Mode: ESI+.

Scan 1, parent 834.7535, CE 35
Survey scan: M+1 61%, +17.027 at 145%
High [25-100%] at m/z 313.2728 [C19H37O3+], 535.4711 [C34H63O4+], 537.4866 [C34H65O4+], 549.4868 [C35H65O4+], 561.4862 [C36H65O4+], 563.5021 [C36H67O4+], 575.5020 [C37H67O4+], 577.5176 [C37H69O4+].
Mid [5-25%] at m/z 95.0851 [C7H11+], 109.1007 [C8H13+], 121.1007 [C9H13+], 339.2888 [C21H39O3+], 547.4705 [C35H63O4+], 589.5179 [C38H69O4+].
Annotation: Level 3: TG 49:2 | C52H96O6 | [M+NH4]+. Retention time: 740 s.

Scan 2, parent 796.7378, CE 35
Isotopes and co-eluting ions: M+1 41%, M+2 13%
High [25-100%] at m/z 523.4713 [C33H63O4+], 551.5027 [C35H67O4+].
Mid [5-25%] at m/z 95.0852 [C7H11+], 109.1008 [C8H13+], 495.4409 [C31H59O4+], 509.4563 [C32H61O4+], 537.4866 [C34H65O4+].
Low [0-5%] at m/z 97.1010, 123.1165, 227.2002, 239.2362.
Annotation: [M+NH4]+ of TG 46:0, C49H94O6 (rule-based lipid annotation). Retention time: 739 s.

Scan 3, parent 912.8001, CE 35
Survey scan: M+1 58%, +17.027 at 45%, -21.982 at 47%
High [25-100%] at m/z 599.5024 [C39H67O4+], 601.5176 [C39H69O4+], 613.5177 [C40H69O4+], 615.5333 [C40H71O4+].
Mid [5-25%] at m/z 93.0694 [C7H9+], 95.0851 [C7H11+], 109.1007 [C8H13+], 121.1006 [C9H13+], 589.5176 [C38H69O4+], 617.5486 [C40H73O4+], 625.5162 [C41H69O4+], 627.5329 [C41H71O4+], 854.7283, 895.7719 [C58H103O6+ loss of NH3].
Annotation: Level 3: TG 55:5 | C58H102O6 | [M+NH4]+. Retention time: 741 s.

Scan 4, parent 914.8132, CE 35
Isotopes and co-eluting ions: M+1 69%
High [25-100%] at m/z 95.0852 [C7H11+], 109.1005 [C8H13+], 121.1007 [C9H13+], 277.2155 [C18H29O2+], 467.3480, 600.5055, 601.5109, 602.5215, 603.5298, 614.5187, 615.4890, 615.5362, 616.5378, 617.5426.
Annotation: triacylglycerol; TG 55:4; C58H104O6; [M+NH4]+. Retention time: 741 s.

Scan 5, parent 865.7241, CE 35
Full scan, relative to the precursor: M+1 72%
High [25-100%] at m/z 865.7228 [C54H98NaO6+ (precursor)].
Low [0-5%] at m/z 95.0849 [C7H11+], 97.1010 [C7H13+], 117.0907 [C6H13O2+], 126.0677, 132.0759, 133.0853, 157.2002, 159.1008 [C8H15O3+], 174.9421, 177.1114, 312.1118, 501.8188, 722.9412.
Annotation: Ion formula probably C54H98NaO6+. Retention time: 739 s.

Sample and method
MS platform: Obitrap ID-X Tribrid
Method: reversed-phase C18, positive ESI, lipidomics
Run type: pooled QC
Run details: material: Bone
Dataset: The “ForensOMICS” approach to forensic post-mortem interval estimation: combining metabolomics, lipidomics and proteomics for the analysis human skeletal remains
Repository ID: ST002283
